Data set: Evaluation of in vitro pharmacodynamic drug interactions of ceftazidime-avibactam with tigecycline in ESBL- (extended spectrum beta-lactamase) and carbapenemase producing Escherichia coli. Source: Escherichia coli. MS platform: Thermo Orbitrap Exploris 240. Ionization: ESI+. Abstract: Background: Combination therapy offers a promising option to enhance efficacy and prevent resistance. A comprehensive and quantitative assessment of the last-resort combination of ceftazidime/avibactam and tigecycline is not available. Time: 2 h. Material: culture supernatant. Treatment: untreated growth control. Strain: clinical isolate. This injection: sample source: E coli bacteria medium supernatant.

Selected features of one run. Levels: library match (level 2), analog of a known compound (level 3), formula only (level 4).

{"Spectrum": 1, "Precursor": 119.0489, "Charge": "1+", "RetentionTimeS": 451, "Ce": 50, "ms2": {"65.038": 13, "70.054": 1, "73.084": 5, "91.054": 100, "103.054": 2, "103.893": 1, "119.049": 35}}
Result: Composition C8H7O+; not identified further. Confidence 0.99.
Peaks: 65.038 C5H5+ (loss of C3H2O); 91.054 C7H7+ (loss of CO); 119.049 C8H7O+ precursor

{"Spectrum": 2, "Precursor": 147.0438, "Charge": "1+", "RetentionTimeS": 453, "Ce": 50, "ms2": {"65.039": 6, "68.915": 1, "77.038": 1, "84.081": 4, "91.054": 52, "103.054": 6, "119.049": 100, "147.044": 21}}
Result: Composition C9H7O2+; not identified further. Possibly formed in the source. Confidence 1.00.
Peaks: 65.039 C5H5+ (loss of C4H2O2); 91.054 C7H7+ (loss of C2O2); 103.054 C8H7+ (loss of CO2); 119.049 C8H7O+ (loss of CO); 147.044 C9H7O2+ precursor

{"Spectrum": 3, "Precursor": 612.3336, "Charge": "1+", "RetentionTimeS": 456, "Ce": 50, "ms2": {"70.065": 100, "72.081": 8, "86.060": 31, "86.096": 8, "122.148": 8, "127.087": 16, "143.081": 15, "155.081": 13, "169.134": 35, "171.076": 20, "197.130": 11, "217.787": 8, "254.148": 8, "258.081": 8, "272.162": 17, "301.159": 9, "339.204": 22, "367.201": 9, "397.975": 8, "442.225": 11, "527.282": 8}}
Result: C27H46N7O9+; most likely C27H45N7O9 as [M+H]+. No structure assigned. Class: Polypeptides. Confidence 0.96.
Peaks: 70.065 C4H8N+; 72.081 C4H10N+; 86.060 C4H8NO+; 86.096 C5H12N+; 127.087 C6H11N2O+; 143.081 C6H11N2O2+; 155.081 C7H11N2O2+; 169.134 C9H17N2O+; 171.076 C7H11N2O3+; 258.081 C7H16NO9+; 272.162 C13H18N7+; 301.159 C22H21O+; 442.225 C14H32N7O9+; 527.282 C23H39N6O8+ (loss of C4H7NO)

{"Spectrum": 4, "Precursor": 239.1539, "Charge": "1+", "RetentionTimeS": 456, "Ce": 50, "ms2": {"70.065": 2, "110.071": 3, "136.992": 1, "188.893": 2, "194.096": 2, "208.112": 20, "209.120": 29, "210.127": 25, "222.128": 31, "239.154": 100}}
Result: Composition C16H19N2+; not identified further. Confidence 1.00.
Peaks: 70.065 C4H8N+; 194.096 C14H12N+ (loss of C2H7N); 208.112 C15H14N+ (loss of CH5N); 209.120 C15H15N+•; 210.127 C15H16N+ (loss of CH3N); 222.128 C16H16N+ (loss of NH3); 239.154 C16H19N2+ precursor

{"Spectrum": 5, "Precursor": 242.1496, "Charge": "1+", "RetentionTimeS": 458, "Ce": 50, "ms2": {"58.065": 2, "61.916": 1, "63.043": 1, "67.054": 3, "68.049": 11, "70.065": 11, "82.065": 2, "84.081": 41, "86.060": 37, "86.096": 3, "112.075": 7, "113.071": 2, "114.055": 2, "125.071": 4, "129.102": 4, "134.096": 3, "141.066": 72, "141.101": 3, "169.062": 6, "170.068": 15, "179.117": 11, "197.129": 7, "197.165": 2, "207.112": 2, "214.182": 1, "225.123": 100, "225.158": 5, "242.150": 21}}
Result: C11H20N3O3+; most likely C11H19N3O3 as [M+H]+. No structure assigned. Class: Carboxylic acids and derivatives. Confidence 0.90.
Chance of each structure for C11H19N3O3 [M+H]+: NCCCCC1NC(=O)C2CC(O)CN2C1=O (in silico) 0.12; not listed 0.88
Peaks: 68.049 C4H6N+; 70.065 C4H8N+; 84.081 C5H10N+; 86.060 C4H8NO+; 112.075 C6H10NO+; 141.066 C6H9N2O2+; 169.062 C7H9N2O3+ (loss of C4H11N); 170.068 C7H10N2O3+•; 179.117 C10H15N2O+ (loss of CH5NO2); 197.129 C10H17N2O2+ (loss of CH3NO); 225.123 C11H17N2O3+ (loss of NH3); 242.150 C11H20N3O3+ precursor

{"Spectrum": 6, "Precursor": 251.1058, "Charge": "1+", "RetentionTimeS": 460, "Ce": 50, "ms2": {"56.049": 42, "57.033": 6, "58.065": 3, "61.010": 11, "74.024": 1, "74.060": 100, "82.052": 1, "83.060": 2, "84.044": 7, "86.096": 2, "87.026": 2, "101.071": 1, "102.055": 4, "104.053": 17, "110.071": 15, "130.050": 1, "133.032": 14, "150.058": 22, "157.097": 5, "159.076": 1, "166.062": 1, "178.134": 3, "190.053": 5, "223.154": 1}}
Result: Level 3: C9H18N2O4S | [M+H]+ | Thr-Met or isomer | CSCCC(NC(=O)C(N)C(C)O)C(=O)O.
Peaks: 56.049 C3H6N+; 57.033 C3H5O+; 58.065 C3H8N+; 61.010 C2H5S+; 74.060 C3H8NO+; 84.044 C4H6NO+; 86.096 C5H12N+; 101.071 C4H9N2O+; 102.055 C4H8NO2+; 104.053 C4H10NS+; 130.050 C5H8NO3+; 133.032 C5H9O2S+; 150.058 C5H12NO2S+; 157.097 C7H13N2O2+ (loss of C2H6O2S); 159.076 C6H11N2O3+ (loss of C3H8OS); 190.053 C7H12NO3S+ (loss of C2H7NO)

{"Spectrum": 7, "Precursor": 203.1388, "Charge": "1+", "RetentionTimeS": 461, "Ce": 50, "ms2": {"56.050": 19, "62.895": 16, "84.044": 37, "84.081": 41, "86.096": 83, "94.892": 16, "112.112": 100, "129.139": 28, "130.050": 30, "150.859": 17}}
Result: Composition C9H19N2O3+; not identified further. Confidence 1.00.
Peaks: 56.050 C3H6N+; 84.044 C4H6NO+; 84.081 C5H10N+; 86.096 C5H12N+; 112.112 C7H14N+ (loss of C2H5NO3); 129.139 C7H17N2+ (loss of C2H2O3); 130.050 C5H8NO3+ (loss of C4H11N)

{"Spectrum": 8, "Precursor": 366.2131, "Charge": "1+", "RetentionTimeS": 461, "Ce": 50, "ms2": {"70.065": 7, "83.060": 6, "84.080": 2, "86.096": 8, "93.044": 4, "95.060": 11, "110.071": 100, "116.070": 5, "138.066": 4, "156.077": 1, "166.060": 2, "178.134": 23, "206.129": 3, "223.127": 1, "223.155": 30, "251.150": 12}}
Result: C17H28N5O4+; most likely C17H27N5O4 as [M+H]+. No structure assigned. Confidence 0.98.
Chance of each structure for C17H27N5O4 [M+H]+: CC(C)CC(NC(=O)C(N)Cc1cnc[nH]1)C(=O)N1CCCC1C(=O)O 0.44; CCC(C)C(NC(=O)C(N)Cc1cnc[nH]1)C(=O)N1CCCC1C(=O)O 0.16; not listed 0.40
Peaks: 70.065 C4H8N+; 83.060 C4H7N2+; 86.096 C5H12N+; 95.060 C5H7N2+; 110.071 C5H8N3+; 116.070 C5H10NO2+; 178.134 C10H16N3+; 223.155 C11H19N4O+; 251.150 C12H19N4O2+

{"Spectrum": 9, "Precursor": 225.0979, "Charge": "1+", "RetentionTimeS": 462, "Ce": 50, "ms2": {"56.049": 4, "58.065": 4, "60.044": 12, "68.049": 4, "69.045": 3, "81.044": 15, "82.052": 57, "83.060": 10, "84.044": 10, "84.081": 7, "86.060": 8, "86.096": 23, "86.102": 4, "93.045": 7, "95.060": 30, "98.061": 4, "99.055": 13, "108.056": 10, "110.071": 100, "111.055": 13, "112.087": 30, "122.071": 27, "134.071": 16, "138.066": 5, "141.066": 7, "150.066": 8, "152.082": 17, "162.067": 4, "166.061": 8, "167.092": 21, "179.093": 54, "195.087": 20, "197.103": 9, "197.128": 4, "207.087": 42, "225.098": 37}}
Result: Composition C9H13N4O3+; not identified further. Confidence 0.99.
Peaks: 60.044 C2H6NO+; 81.044 C4H5N2+; 83.060 C4H7N2+; 84.044 C4H6NO+; 84.081 C5H10N+; 86.060 C4H8NO+; 93.045 C5H5N2+; 95.060 C5H7N2+; 99.055 C4H7N2O+; 108.056 C5H6N3+; 110.071 C5H8N3+; 111.055 C5H7N2O+; 112.087 C5H10N3+; 122.071 C6H8N3+; 134.071 C7H8N3+ (loss of C2H5NO3); 138.066 C6H8N3O+ (loss of C3H5NO2); 141.066 C6H9N2O2+ (loss of C3H4N2O); 150.066 C7H8N3O+ (loss of C2H5NO2); 152.082 C7H10N3O+ (loss of C2H3NO2); 162.067 C8H8N3O+ (loss of CH5NO2); 166.061 C7H8N3O2+ (loss of C2H5NO); 167.092 C7H11N4O+ (loss of C2H2O2); 179.093 C8H11N4O+ (loss of CH2O2); 195.087 C8H11N4O2+ (loss of CH2O); 197.103 C8H13N4O2+ (loss of CO); 207.087 C9H11N4O2+ (loss of H2O); 225.098 C9H13N4O3+ precursor

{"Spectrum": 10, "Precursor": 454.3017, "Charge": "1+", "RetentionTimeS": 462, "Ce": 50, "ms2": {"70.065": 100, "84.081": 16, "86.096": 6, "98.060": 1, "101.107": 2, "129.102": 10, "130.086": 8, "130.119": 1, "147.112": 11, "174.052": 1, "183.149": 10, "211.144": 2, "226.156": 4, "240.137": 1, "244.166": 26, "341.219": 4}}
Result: C22H40N5O5+; most likely C22H39N5O5 as [M+H]+. No structure assigned. Class: Polypeptides. Confidence 0.99.
Chance of each structure for C22H39N5O5 [M+H]+: CCC(C)C(N)C(=O)N1CCCC1C(=O)N1CCCC1C(=O)NC(CCCCN)C(=O)O (in silico) 0.20; not listed 0.80
Peaks: 70.065 C4H8N+; 84.081 C5H10N+; 86.096 C5H12N+; 129.102 C6H13N2O+; 130.086 C6H12NO2+; 147.112 C6H15N2O2+; 183.149 C10H19N2O+; 244.166 C11H22N3O3+

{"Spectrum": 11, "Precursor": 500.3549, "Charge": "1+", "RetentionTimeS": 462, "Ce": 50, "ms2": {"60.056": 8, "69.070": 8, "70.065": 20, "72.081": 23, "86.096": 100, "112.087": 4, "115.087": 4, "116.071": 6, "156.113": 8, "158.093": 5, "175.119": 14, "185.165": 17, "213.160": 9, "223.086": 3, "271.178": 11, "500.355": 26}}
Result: Composition C23H46N7O5+; not identified further. Class: Polypeptides. Confidence 0.99.
Peaks: 69.070 C5H9+; 70.065 C4H8N+; 72.081 C4H10N+; 86.096 C5H12N+; 115.087 C5H11N2O+; 116.071 C5H10NO2+; 156.113 C7H14N3O+; 158.093 C6H12N3O2+; 175.119 C6H15N4O2+; 185.165 C10H21N2O+; 213.160 C11H21N2O2+; 500.355 C23H46N7O5+ precursor

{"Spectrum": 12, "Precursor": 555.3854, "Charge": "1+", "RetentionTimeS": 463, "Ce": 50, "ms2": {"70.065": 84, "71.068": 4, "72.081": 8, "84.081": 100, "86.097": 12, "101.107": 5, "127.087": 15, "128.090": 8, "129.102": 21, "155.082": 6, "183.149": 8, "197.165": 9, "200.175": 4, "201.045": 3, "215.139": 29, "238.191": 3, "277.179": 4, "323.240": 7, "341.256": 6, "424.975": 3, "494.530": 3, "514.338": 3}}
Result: C27H51N6O6+; most likely C27H50N6O6 as [M+H]+. No structure assigned. Class: Polypeptides. Confidence 0.98.
Peaks: 70.065 C4H8N+; 72.081 C4H10N+; 84.081 C5H10N+; 86.097 C5H12N+; 101.107 C5H13N2+; 127.087 C6H11N2O+; 129.102 C6H13N2O+; 155.082 C7H11N2O2+; 183.149 C10H19N2O+; 197.165 C11H21N2O+; 215.139 C10H19N2O3+; 323.240 C12H31N6O4+

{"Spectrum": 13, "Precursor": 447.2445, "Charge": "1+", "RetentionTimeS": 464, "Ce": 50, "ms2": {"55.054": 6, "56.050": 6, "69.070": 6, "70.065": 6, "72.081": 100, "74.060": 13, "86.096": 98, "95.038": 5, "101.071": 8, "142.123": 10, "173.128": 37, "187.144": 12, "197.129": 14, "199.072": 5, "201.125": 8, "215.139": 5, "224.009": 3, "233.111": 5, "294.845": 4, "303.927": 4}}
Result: C19H35N4O8+; most likely C19H34N4O8 as [M+H]+. No structure assigned. Class: Polypeptides. Confidence 1.00.
Chance of each structure for C19H34N4O8 [M+H]+: CCC(C)C(N)C(=O)NC(C(=O)NC(C(=O)NC(CC(=O)O)C(=O)O)C(C)C)C(C)O (in silico) 0.14; not listed 0.86
Peaks: 55.054 C4H7+; 56.050 C3H6N+; 69.070 C5H9+; 70.065 C4H8N+; 72.081 C4H10N+; 74.060 C3H8NO+; 86.096 C5H12N+; 101.071 C4H9N2O+; 142.123 C8H16NO+; 173.128 C8H17N2O2+; 187.144 C9H19N2O2+; 197.129 C10H17N2O2+; 199.072 C8H11N2O4+; 215.139 C10H19N2O3+

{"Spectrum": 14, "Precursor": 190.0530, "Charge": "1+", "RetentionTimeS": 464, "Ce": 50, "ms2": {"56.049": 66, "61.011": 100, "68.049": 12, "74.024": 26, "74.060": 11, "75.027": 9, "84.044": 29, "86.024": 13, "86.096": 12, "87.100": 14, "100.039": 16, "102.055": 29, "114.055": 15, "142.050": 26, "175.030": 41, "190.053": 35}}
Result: Composition C7H12NO3S+; not identified further. Class: Carboxylic acids and derivatives. Confidence 0.98.
Peaks: 56.049 C3H6N+; 61.011 C2H5S+; 68.049 C4H6N+; 74.024 C2H4NO2+; 74.060 C3H8NO+; 84.044 C4H6NO+; 86.024 C3H4NO2+; 86.096 C5H12N+; 100.039 C4H6NO2+ (loss of C3H6OS); 102.055 C4H8NO2+ (loss of C3H4OS); 114.055 C5H8NO2+ (loss of C2H4OS); 142.050 C6H8NO3+ (loss of CH4S); 190.053 C7H12NO3S+ precursor

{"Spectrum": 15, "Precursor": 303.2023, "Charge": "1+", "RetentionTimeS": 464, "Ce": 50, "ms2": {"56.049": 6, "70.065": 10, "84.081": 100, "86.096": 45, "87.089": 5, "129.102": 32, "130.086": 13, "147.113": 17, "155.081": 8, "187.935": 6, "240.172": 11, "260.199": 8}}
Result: C13H27N4O4+; most likely C13H26N4O4 as [M+H]+. No structure assigned. Confidence 0.99.
Chance of each structure for C13H26N4O4 [M+H]+: CCC(C)C(NC(N)=O)C(=O)NC(CCCCN)C(=O)O (in silico) 0.17; not listed 0.83
Peaks: 56.049 C3H6N+; 70.065 C4H8N+; 84.081 C5H10N+; 86.096 C5H12N+; 129.102 C6H13N2O+; 130.086 C6H12NO2+; 147.113 C6H15N2O2+; 155.081 C7H11N2O2+

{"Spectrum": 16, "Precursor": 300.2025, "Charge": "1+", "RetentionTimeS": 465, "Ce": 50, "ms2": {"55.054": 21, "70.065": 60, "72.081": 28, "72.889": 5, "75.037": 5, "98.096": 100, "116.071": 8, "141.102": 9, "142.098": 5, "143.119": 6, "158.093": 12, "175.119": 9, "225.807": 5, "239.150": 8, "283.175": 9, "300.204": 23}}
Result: C13H26N5O3+; most likely C13H25N5O3 as [M+H]+. No structure assigned. Confidence 0.84.
Peaks: 55.054 C4H7+; 70.065 C4H8N+; 72.081 C4H10N+; 98.096 C6H12N+; 116.071 C5H10NO2+; 141.102 C7H13N2O+; 142.098 C6H12N3O+; 158.093 C6H12N3O2+; 175.119 C6H15N4O2+; 239.150 C11H19N4O2+ (loss of C2H7NO); 283.175 C13H23N4O3+ (loss of NH3); 300.204 C13H26N5O3+ precursor

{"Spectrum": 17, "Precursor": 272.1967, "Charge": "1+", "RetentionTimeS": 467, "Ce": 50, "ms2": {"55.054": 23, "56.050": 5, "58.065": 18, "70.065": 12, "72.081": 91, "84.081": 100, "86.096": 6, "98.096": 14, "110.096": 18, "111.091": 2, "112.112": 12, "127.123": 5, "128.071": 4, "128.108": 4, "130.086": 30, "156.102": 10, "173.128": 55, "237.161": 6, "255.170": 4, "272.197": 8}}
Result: C13H26N3O3+; most likely C13H25N3O3 as [M+H]+. No structure assigned. Class: Carboxylic acids and derivatives. Confidence 0.87.
Peaks: 55.054 C4H7+; 56.050 C3H6N+; 58.065 C3H8N+; 70.065 C4H8N+; 72.081 C4H10N+; 84.081 C5H10N+; 86.096 C5H12N+; 98.096 C6H12N+; 110.096 C7H12N+; 112.112 C7H14N+; 127.123 C7H15N2+; 128.071 C6H10NO2+; 130.086 C6H12NO2+; 156.102 C8H14NO2+; 173.128 C8H17N2O2+ (loss of C5H9NO); 272.197 C13H26N3O3+ precursor

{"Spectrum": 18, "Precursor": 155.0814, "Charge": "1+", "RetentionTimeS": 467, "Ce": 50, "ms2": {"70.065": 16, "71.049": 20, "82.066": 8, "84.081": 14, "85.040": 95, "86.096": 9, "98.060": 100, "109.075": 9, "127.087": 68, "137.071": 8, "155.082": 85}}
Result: Composition C7H11N2O2+; not identified further. Possibly formed in the source. Confidence 1.00.
Peaks: 70.065 C4H8N+ (loss of C3H3NO2); 71.049 C4H7O+ (loss of C3H4N2O); 82.066 C5H8N+ (loss of C2H3NO2); 84.081 C5H10N+ (loss of C2HNO2); 85.040 C3H5N2O+ (loss of C4H6O); 98.060 C5H8NO+ (loss of C2H3NO); 109.075 C6H9N2+ (loss of CH2O2); 127.087 C6H11N2O+ (loss of CO); 137.071 C7H9N2O+ (loss of H2O); 155.082 C7H11N2O2+ precursor
